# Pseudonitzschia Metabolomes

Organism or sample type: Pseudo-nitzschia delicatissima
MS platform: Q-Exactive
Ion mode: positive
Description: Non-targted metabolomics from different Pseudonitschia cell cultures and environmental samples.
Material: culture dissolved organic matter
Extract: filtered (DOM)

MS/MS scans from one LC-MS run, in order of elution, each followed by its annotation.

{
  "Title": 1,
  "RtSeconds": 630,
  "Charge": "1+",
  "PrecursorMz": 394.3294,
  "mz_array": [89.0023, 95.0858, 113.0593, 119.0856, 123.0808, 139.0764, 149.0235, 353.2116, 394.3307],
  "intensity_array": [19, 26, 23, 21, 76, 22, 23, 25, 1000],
  "label": ["", "C7H11+", "C6H9O2+", "C9H11+", "C8H11O+", "C8H11O2+", "", "", "C22H45NNaO3+ precursor"]
}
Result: Composition C22H45NNaO3+; not identified further. This ion alone may not settle the call. Estimated probability 0.97.

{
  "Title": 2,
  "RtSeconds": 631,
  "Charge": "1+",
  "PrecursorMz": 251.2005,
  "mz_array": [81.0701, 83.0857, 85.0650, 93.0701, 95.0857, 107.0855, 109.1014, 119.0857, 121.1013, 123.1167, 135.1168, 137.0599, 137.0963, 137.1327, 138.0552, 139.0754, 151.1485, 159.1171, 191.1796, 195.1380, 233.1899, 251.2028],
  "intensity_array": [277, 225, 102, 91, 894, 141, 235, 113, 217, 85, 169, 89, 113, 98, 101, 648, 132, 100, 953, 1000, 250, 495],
  "label": ["C6H9+", "C6H11+", "C5H9O+", "C7H9+", "C7H11+", "C8H11+", "C8H13+", "C9H11+", "C9H13+", "C9H15+", "C10H15+", "C8H9O2+", "C9H13O+", "C10H17+", "", "C8H11O2+", "C11H19+", "", "C14H23+ loss of C2H4O2", "C12H19O2+ loss of C4H8", "C16H25O+ loss of H2O", "C16H27O2+ precursor"]
}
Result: Likely formula C16H26O2 ([M+H]+, ion C16H27O2+). Estimated probability 0.88.

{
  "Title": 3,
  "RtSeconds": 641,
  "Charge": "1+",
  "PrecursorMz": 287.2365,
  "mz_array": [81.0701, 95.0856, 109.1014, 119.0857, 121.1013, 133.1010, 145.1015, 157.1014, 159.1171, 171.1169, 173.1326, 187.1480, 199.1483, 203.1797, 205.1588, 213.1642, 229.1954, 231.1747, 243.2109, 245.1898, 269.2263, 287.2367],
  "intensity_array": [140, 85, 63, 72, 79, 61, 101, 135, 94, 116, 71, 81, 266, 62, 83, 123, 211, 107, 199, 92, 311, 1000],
  "label": ["C6H9+", "C7H11+", "C8H13+", "C9H11+", "C9H13+", "C10H13+", "C11H13+", "C12H13+", "C12H15+", "C13H15+", "C13H17+", "C14H19+", "C15H19+ loss of C5H12O", "C15H23+ loss of C5H8O", "C14H21O+ loss of C6H10", "C16H21+ loss of C4H10O", "C17H25+ loss of C3H6O", "C16H23O+ loss of C4H8", "C18H27+ loss of C2H4O", "C17H25O+ loss of C3H6", "C20H29+ loss of H2O", "C20H31O+ precursor"]
}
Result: Composition C20H31O+; not identified further. Estimated probability 1.00.

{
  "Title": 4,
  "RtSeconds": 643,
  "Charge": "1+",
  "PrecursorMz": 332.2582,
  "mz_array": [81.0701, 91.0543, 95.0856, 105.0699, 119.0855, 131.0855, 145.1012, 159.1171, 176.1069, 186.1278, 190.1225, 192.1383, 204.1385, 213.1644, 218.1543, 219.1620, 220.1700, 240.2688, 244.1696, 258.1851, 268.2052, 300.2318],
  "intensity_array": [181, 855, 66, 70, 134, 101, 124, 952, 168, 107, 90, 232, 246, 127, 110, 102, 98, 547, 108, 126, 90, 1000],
  "label": ["C6H9+", "C7H7+", "C7H11+", "C8H9+", "C9H11+", "C10H11+", "C11H13+", "C12H15+", "C11H14NO+", "C13H16N+", "C12H16NO+", "C12H18NO+", "C13H18NO+", "C16H21+", "C14H20NO+", "C14H21NO+•", "C14H22NO+", "", "C16H22NO+ loss of C5H12O", "C17H24NO+ loss of C4H10O", "C19H26N+ loss of C2H8O2", "C20H30NO+ loss of CH4O"]
}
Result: Likely formula C21H33NO2 ([M+H]+, ion C21H34NO2+). Estimated probability 0.88.

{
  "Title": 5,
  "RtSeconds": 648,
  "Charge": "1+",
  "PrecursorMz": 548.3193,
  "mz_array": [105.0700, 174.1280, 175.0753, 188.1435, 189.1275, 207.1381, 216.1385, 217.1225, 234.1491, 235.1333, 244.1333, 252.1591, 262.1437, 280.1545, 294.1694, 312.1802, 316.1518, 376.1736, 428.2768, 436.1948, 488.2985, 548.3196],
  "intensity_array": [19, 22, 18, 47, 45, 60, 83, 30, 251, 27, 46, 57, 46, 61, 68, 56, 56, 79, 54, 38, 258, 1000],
  "label": ["C8H9+", "C12H16N+", "C11H11O2+", "C13H18N+", "C13H17O+", "C13H19O2+", "C14H18NO+", "C14H17O2+", "C14H20NO2+", "C14H19O3+", "C15H18NO2+", "C14H22NO3+", "C15H20NO3+", "C15H22NO4+", "C16H24NO4+", "C16H26NO5+", "C16H23NNaO4+", "C18H27NNaO6+", "C24H39NNaO4+", "C20H31NNaO8+", "C26H43NNaO6+ loss of C2H4O2", "C28H47NNaO8+ precursor"]
}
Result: Likely formula C28H47NO8 ([M+Na]+, ion C28H47NNaO8+). Likely class: Carboxylic acids and derivatives. Estimated probability 0.94.

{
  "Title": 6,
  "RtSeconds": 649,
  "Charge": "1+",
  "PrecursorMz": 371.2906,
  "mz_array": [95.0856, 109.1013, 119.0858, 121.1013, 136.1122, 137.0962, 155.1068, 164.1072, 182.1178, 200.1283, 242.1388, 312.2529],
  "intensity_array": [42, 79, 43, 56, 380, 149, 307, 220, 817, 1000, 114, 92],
  "label": ["C7H11+", "C8H13+", "C9H11+", "C9H13+", "C9H14N+", "C9H13O+", "C9H15O2+", "C10H14NO+", "C10H16NO2+", "C10H18NO3+", "C12H20NO4+", "C18H34NO3+ loss of C2H5NO"]
}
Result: Composition C20H39N2O4+; not identified further. Likely class: Fatty Acyls. Estimated probability 1.00.

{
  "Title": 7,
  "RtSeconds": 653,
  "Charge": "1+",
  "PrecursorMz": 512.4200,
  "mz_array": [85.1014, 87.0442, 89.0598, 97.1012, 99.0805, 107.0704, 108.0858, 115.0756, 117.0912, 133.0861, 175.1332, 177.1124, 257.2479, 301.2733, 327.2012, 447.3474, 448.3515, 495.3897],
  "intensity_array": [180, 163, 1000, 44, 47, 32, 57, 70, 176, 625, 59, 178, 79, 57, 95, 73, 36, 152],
  "label": ["C6H13+", "C4H7O2+", "", "C7H13+", "C6H11O+", "", "", "C6H11O2+", "C6H13O2+", "", "", "", "C16H33O2+", "", "", "", "", ""]
}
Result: Formula C30H55N3O2 ([M+Na]+), rings plus double bonds: 5. No structure assigned.

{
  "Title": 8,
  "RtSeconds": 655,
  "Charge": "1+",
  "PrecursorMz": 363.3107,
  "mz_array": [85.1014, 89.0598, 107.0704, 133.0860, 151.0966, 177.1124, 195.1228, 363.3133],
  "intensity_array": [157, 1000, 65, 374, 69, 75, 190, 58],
  "label": ["C6H13+", "", "C4H11O3+", "", "C6H15O4+", "", "C8H19O5+", "C20H43O5+ precursor"]
}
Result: Composition C20H43O5+; not identified further. Likely class: Organooxygen compounds. Estimated probability 1.00.

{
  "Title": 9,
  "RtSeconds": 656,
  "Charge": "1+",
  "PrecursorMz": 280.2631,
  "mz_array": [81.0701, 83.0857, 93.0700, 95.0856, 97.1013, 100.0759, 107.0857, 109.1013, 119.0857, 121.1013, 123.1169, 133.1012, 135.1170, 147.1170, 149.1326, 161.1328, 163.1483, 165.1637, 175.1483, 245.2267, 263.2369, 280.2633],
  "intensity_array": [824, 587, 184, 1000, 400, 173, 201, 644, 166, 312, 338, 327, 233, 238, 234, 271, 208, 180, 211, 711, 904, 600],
  "label": ["C6H9+", "C6H11+", "C7H9+", "C7H11+", "C7H13+", "C5H10NO+", "C8H11+", "C8H13+", "C9H11+", "C9H13+", "C9H15+", "C10H13+", "C10H15+", "C11H15+", "C11H17+", "", "C12H19+", "C12H21+", "", "C18H29+ loss of H2O + NH3", "C18H31O+ loss of NH3", "C18H34NO+ precursor"]
}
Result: Composition C18H34NO+; not identified further. Likely class: Fatty Acyls. Estimated probability 0.99.

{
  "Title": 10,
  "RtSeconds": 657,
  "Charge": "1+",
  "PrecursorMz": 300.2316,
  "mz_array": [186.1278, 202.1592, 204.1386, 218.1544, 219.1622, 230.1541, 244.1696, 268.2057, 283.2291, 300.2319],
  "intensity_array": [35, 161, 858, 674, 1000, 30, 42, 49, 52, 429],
  "label": ["", "C14H20N+ loss of C6H10O", "C13H18NO+ loss of C7H12", "C14H20NO+ loss of C6H10", "C14H21NO+•", "", "C16H22NO+ loss of C4H8", "C19H26N+ loss of CH4O", "", "C20H30NO+ precursor"]
}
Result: Precursor ion composition C20H30NO+; no structure assigned.

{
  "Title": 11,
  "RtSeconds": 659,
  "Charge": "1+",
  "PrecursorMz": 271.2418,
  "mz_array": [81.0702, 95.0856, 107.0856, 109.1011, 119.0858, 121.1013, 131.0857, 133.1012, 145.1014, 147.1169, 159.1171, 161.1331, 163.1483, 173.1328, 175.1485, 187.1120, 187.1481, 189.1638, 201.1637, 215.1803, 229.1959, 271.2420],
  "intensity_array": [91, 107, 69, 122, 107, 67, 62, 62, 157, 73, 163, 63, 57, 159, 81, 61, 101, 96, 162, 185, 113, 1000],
  "label": ["C6H9+", "C7H11+", "C8H11+", "C8H13+", "C9H11+", "C9H13+", "C10H11+", "C10H13+", "C11H13+", "C11H15+", "C12H15+", "C12H17+", "C12H19+", "C13H17+ loss of C7H14", "C13H19+ loss of C7H12", "", "C14H19+ loss of C6H12", "C14H21+ loss of C6H10", "C15H21+ loss of C5H10", "C16H23+ loss of C4H8", "C17H25+ loss of C3H6", "C20H31+ precursor"]
}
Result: Composition C20H31+; not identified further. Estimated probability 1.00.

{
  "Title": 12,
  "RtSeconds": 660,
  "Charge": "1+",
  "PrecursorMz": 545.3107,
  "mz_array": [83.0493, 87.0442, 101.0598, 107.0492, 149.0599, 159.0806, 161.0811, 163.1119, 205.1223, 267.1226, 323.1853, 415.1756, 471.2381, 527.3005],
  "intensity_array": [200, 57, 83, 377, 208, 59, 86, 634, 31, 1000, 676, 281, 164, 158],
  "label": ["C5H7O+", "C4H7O2+", "C5H9O2+", "C7H7O+", "C9H9O2+", "C11H11O+", "C7H13O4+", "C11H15O+", "", "C14H19O5+", "C18H27O5+", "C23H27O7+", "C27H35O7+ loss of C4H10O", "C31H43O7+ loss of H2O"]
}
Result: Composition C31H45O8+; not identified further. Likely class: Benzene and substituted derivatives. Estimated probability 1.00.

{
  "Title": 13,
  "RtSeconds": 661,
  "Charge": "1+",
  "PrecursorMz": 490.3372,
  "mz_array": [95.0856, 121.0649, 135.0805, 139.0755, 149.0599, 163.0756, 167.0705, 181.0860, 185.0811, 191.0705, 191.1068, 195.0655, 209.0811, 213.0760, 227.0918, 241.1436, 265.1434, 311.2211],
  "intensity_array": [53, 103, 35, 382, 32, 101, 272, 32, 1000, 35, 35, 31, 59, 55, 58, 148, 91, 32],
  "label": ["C7H11+", "C8H9O+", "", "C8H11O2+", "", "C10H11O2+", "C9H11O3+", "", "C9H13O4+", "", "", "", "C11H13O4+", "C10H13O5+", "C11H15O5+", "C13H21O4+", "C15H21O4+", ""]
}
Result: Likely formula C25H44O8 ([M+NH4]+, ion C25H48NO8+). Likely class: Carboxylic acids and derivatives. Estimated probability 0.92.

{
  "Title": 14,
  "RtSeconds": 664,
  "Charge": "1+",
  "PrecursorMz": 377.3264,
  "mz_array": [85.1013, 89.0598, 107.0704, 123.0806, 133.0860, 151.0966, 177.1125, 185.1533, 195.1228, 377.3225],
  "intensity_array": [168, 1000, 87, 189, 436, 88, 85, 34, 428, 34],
  "label": ["C6H13+", "", "C4H11O3+", "C8H11O+", "", "C6H15O4+", "", "", "C8H19O5+", "C21H45O5+ precursor"]
}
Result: Composition C21H45O5+; not identified further. Likely class: Organooxygen compounds. Estimated probability 1.00.

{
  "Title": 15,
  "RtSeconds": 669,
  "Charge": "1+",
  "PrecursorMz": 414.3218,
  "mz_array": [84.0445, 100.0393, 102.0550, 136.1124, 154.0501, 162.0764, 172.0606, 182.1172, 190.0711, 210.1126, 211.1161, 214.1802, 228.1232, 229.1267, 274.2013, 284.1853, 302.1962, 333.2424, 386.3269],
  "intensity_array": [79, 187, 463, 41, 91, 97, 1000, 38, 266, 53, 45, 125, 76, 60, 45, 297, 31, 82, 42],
  "label": ["C4H6NO+", "C4H6NO2+", "C4H8NO2+", "C9H14N+", "C7H8NO3+", "C6H12NO4+", "C7H10NO4+", "", "C7H12NO5+", "C11H16NO3+", "", "C12H24NO2+", "C11H18NO4+", "", "C14H28NO4+", "C15H26NO4+", "", "C21H33O3+ loss of C2H11NO2", "C22H44NO4+ loss of CO"]
}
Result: Likely formula C23H43NO5 ([M+H]+, ion C23H44NO5+). Estimated probability 0.91.

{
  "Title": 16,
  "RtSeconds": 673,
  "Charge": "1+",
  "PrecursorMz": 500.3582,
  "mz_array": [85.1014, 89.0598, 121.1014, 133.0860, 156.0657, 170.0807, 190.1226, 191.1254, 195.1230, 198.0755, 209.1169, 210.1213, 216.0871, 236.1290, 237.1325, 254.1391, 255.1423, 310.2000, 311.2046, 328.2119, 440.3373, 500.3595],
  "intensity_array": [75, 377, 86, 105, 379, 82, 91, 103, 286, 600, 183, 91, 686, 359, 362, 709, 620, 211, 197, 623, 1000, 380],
  "label": ["C6H13+", "", "C9H13+", "", "C7H10NO3+", "C8H12NO3+", "C12H16NO+", "", "C8H19O5+", "C9H12NO4+", "C12H17O3+", "", "C9H14NO5+", "C13H18NO3+", "C10H21O6+", "C13H20NO4+", "", "", "", "C17H30NO5+", "C25H46NO5+ loss of C2H4O2", "C27H50NO7+ precursor"]
}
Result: Composition C27H50NO7+; not identified further. Likely class: Carboxylic acids and derivatives. Estimated probability 0.93.

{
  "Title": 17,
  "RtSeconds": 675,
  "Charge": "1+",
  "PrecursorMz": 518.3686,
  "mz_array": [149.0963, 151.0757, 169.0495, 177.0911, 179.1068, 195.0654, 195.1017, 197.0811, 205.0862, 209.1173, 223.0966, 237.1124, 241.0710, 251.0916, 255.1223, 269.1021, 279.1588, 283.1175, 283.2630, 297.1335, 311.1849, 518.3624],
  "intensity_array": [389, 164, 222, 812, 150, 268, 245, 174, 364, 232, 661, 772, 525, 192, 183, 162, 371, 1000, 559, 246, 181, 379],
  "label": ["C10H13O+", "C9H11O2+", "C8H9O4+", "C11H13O2+", "C11H15O2+", "C10H11O4+", "C11H15O3+", "C10H13O4+", "C12H13O3+", "C12H17O3+", "C12H15O4+", "C13H17O4+", "C11H13O6+", "C13H15O5+", "C13H19O5+", "C13H17O6+", "C16H23O4+", "C14H19O6+", "C18H35O2+", "", "", ""]
}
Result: Likely formula C27H48O8 ([M+NH4]+, ion C27H52NO8+). Estimated probability 0.93.

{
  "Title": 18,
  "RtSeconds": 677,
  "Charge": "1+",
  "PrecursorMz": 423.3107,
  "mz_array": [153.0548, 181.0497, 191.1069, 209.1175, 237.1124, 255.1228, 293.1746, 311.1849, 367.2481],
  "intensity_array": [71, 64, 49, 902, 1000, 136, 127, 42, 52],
  "label": ["C8H9O3+", "C9H9O4+", "C12H15O2+", "C12H17O3+", "C13H17O4+", "C13H19O5+", "C17H25O4+", "C17H27O5+", "C21H35O5+ loss of C4H8"]
}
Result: Likely formula C25H42O5 ([M+H]+, ion C25H43O5+). Estimated probability 0.86.

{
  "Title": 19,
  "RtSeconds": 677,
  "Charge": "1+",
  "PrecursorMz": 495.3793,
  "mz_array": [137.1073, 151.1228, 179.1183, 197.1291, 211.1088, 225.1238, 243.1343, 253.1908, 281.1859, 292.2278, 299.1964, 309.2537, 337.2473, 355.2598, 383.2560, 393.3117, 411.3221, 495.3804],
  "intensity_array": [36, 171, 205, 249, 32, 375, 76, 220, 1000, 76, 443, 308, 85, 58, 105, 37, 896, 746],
  "label": ["", "C9H15N2+", "C10H15N2O+", "C10H17N2O2+", "", "C11H17N2O3+", "C11H19N2O4+", "C14H25N2O2+", "C15H25N2O3+", "C18H30NO2+", "C15H27N2O4+", "C18H33N2O2+", "", "C19H35N2O4+", "C20H35N2O5+", "", "C23H43N2O4+ loss of C5H8O", "C28H51N2O5+ precursor"]
}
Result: Composition C28H51N2O5+; not identified further. Likely class: Carboxylic acids and derivatives. Estimated probability 0.95.

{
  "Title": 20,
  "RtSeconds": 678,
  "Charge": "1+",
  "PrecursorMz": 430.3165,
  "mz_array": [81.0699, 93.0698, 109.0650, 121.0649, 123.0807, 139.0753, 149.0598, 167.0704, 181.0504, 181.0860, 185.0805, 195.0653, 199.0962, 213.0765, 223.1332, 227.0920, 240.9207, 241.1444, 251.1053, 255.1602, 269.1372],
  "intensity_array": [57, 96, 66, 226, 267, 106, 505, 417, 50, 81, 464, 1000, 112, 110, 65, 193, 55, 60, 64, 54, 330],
  "label": ["C6H9+", "C7H9+", "C7H9O+", "C8H9O+", "C8H11O+", "C8H11O2+", "C9H9O2+", "C9H11O3+", "C9H9O4+", "C10H13O3+", "C9H13O4+", "C10H11O4+", "C10H15O4+", "C10H13O5+", "C13H19O3+", "C11H15O5+", "", "C13H21O4+", "", "C14H23O4+", ""]
}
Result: Likely formula C23H40O6 ([M+NH4]+, ion C23H44NO6+). Estimated probability 0.99.
